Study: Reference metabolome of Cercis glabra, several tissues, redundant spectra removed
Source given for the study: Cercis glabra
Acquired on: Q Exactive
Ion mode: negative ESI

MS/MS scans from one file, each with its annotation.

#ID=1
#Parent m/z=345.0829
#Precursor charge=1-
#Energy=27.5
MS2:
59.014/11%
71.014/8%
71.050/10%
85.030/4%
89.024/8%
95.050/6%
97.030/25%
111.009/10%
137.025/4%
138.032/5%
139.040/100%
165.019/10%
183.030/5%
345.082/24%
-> Ion C14H17O10-, likely [M-H]- of C14H18O10; structure open. Class: Organooxygen compounds. (p = 0.95).
Assigned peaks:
345.082 precursor
183.030 C8H7O5-
165.019 C8H5O4-
139.040 C7H7O3-
137.025 C7H5O3-
111.009 C5H3O3-
97.030 C5H5O2-
95.050 C6H7O-
89.024 C3H5O3-
85.030 C4H5O2-
71.050 C4H7O-
71.014 C3H3O2-
59.014 C2H3O2-

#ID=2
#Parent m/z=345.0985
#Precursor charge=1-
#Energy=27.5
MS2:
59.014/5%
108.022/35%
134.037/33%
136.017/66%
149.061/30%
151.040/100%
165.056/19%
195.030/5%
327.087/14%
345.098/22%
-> Ion C18H17O7-, likely [M-H]- of C18H18O7; structure open. (p = 0.94).
Ranked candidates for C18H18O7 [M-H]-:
15% COc1ccc2c(c1)OCC(O)(c1cc3c(cc1OC)OCO3)C2O
85% other
Assigned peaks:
345.098 precursor
327.087 C18H15O6- loss of H2O
195.030 C9H7O5-
165.056 C9H9O3-
151.040 C8H7O3-
149.061 C9H9O2-
136.017 C7H4O3-•
134.037 C8H6O2-•
108.022 C6H4O2-•
59.014 C2H3O2-

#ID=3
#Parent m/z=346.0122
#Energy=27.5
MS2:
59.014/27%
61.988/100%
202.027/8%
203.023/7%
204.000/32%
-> Unknown.

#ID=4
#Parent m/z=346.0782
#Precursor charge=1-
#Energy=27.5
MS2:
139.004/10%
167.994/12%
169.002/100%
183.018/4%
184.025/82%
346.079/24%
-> Ion C13H16NO10-, likely [M-H]- of C13H17NO10; structure open. Class: Organooxygen compounds. (p = 0.99).
Ranked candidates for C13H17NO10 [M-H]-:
6% COc1cc([N+](=O)[O-])cc(OC2OC(CO)C(O)C(O)C2O)c1O (in silico)
4% COc1cc([N+](=O)[O-])cc(O)c1OC1OC(CO)C(O)C(O)C1O (in silico)
90% other
Assigned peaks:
346.079 precursor
184.025 C7H6NO5-

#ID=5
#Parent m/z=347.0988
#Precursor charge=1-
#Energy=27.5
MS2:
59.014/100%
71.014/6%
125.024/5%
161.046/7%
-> The ion is C14H19O10-. Class: Organooxygen compounds. (p = 0.99).
Ranked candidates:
19% Glucosylisomaltol, CC(=O)c1occc1OC1OC(CO)C(O)C(O)C1O as [M+CH3COO]-
8% CC(=O)OCC1OC(O)C(OC(C)=O)C(OC(C)=O)C1OC(C)=O as [M-H]-
7% Cc1occc(=O)c1OC1OC(CO)C(O)C(O)C1O as [M+CH3COO]-
5% CC(=O)OCC1OC(OC(C)=O)C(O)C(OC(C)=O)C1OC(C)=O as [M-H]-
4% CC(=O)OCC1OC(OC(C)=O)C(OC(C)=O)C(O)C1OC(C)=O as [M-H]-
57% other
Assigned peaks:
161.046 C6H9O5-
125.024 C6H5O3-
71.014 C3H3O2-
59.014 C2H3O2-

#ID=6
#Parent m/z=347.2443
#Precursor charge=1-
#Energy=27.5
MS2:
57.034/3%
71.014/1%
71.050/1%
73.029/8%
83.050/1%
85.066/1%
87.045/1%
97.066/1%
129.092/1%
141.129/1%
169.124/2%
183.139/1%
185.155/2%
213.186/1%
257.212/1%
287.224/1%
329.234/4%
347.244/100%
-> Ion C18H35O6-, likely [M-H]- of C18H36O6; structure open. (p = 0.97).
Assigned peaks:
347.244 precursor
329.234 C18H33O5- loss of H2O
287.224 C16H31O4- loss of C2H4O2
257.212 C15H29O3- loss of C3H6O3
213.186 C13H25O2-
185.155 C11H21O2-
183.139 C11H19O2-
169.124 C10H17O2-
141.129 C9H17O-
129.092 C7H13O2-
97.066 C6H9O-
87.045 C4H7O2-
85.066 C5H9O-
83.050 C5H7O-
73.029 C3H5O2-
71.050 C4H7O-
71.014 C3H3O2-
57.034 C3H5O-

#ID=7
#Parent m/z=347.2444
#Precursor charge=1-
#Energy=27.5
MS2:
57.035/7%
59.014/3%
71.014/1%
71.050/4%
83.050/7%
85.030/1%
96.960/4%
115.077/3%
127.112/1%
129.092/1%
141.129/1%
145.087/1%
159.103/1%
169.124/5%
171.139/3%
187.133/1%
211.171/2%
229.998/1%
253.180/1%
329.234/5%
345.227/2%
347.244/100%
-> Ion C18H35O6-, likely [M-H]- of C18H36O6; structure open. Class: Fatty Acyls. (p = 0.99).
Ranked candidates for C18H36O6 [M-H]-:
8% Tetrasclerol E, CCCC(O)C(O)CCC(O)C(O)CCCCCCCCC(=O)O
4% O=C(O)CCCCCCCC(O)CCC(O)C(O)CCCCCO (in silico)
3% CCC(O)CCC(O)CCC(O)C(O)CCCCCCCC(=O)O (in silico)
3% CCC(O)CCC(O)C(O)CCC(O)CCCCCCCC(=O)O (in silico)
82% other
Assigned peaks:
347.244 precursor
329.234 C18H33O5- loss of H2O
253.180 C15H25O3- loss of C3H10O3
211.171 C13H23O2-
187.133 C10H19O3-
171.139 C10H19O2-
169.124 C10H17O2-
159.103 C8H15O3-
145.087 C7H13O3-
141.129 C9H17O-
129.092 C7H13O2-
127.112 C8H15O-
115.077 C6H11O2-
85.030 C4H5O2-
83.050 C5H7O-
71.050 C4H7O-
71.014 C3H3O2-
59.014 C2H3O2-
57.035 C3H5O-

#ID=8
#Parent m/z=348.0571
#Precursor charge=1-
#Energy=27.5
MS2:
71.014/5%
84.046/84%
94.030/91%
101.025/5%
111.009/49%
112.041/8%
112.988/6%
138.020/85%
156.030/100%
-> C12H14NO11- fits the precursor and fragments; [M-H]- of C12H15NO11. Structure not assigned.
Assigned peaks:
156.030 C6H6NO4-
138.020 C6H4NO3-
112.988 C4HO4-
112.041 C5H6NO2-
111.009 C5H3O3-
101.025 C4H5O3-
94.030 C5H4NO-
84.046 C4H6NO-
71.014 C3H3O2-

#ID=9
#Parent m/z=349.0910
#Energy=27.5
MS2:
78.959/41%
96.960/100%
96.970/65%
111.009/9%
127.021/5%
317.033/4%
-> No annotation.

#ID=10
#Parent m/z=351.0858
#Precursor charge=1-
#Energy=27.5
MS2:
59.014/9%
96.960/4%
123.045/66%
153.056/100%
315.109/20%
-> Ion C14H20ClO8-, likely [M+Cl]- of C14H20O8; structure open. (p = 0.99).
Ranked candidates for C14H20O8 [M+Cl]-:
19% 2-Hydroxy-4-(2-hydroxyethyl)phenyl-beta-D-glucopyranoside, OCCc1ccc(OC2OC(CO)C(O)C(O)C2O)c(O)c1
6% Cimidahurinine, OCCc1ccc(O)c(OC2OC(CO)C(O)C(O)C2O)c1
6% Hydroxytyrosol 1-O-glucoside, OCC1OC(OCCc2ccc(O)c(O)c2)C(O)C(O)C1O
3% OCCc1ccc(OC2C(O)OC(CO)C(O)C2O)c(O)c1
3% Grevilloside G, OCCc1cc(O)cc(OC2OC(CO)C(O)C(O)C2O)c1
63% other
Assigned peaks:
315.109 C14H19O8- loss of HCl
153.056 C8H9O3-
123.045 C7H7O2-
59.014 C2H3O2-

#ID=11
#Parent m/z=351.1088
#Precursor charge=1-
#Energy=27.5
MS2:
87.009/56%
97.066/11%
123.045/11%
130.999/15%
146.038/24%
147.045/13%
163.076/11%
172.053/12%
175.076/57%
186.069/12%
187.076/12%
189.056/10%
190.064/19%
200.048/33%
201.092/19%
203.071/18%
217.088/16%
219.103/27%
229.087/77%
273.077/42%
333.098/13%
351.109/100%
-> Ion C17H19O8-, likely [M-H]- of C17H20O8; structure open. (p = 0.99).
Assigned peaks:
351.109 precursor
333.098 C17H17O7- loss of H2O
273.077 C15H13O5- loss of C2H6O3
229.087 C14H13O3-
219.103 C13H15O3-
217.088 C13H13O3-
203.071 C12H11O3-
201.092 C13H13O2-
200.048 C12H8O3-•
190.064 C11H10O3-•
189.056 C11H9O3-
187.076 C12H11O2-
186.069 C12H10O2-•
175.076 C11H11O2-
172.053 C11H8O2-•
163.076 C10H11O2-
147.045 C9H7O2-
146.038 C9H6O2-•
130.999 C4H3O5-
123.045 C7H7O2-
97.066 C6H9O-
87.009 C3H3O3-

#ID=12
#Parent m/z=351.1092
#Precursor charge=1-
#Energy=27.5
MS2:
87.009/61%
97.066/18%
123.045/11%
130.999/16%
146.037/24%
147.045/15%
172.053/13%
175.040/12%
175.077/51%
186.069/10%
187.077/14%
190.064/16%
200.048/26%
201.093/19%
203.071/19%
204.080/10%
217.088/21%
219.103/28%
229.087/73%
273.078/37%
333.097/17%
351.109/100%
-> Ion C17H19O8-, likely [M-H]- of C17H20O8; structure open. (p = 0.99).
Assigned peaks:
351.109 precursor
333.097 C17H17O7- loss of H2O
273.078 C15H13O5- loss of C2H6O3
229.087 C14H13O3-
219.103 C13H15O3-
217.088 C13H13O3-
204.080 C12H12O3-•
203.071 C12H11O3-
201.093 C13H13O2-
200.048 C12H8O3-•
190.064 C11H10O3-•
187.077 C12H11O2-
186.069 C12H10O2-•
175.077 C11H11O2-
175.040 C10H7O3-
172.053 C11H8O2-•
147.045 C9H7O2-
146.037 C9H6O2-•
130.999 C4H3O5-
123.045 C7H7O2-
97.066 C6H9O-
87.009 C3H3O3-
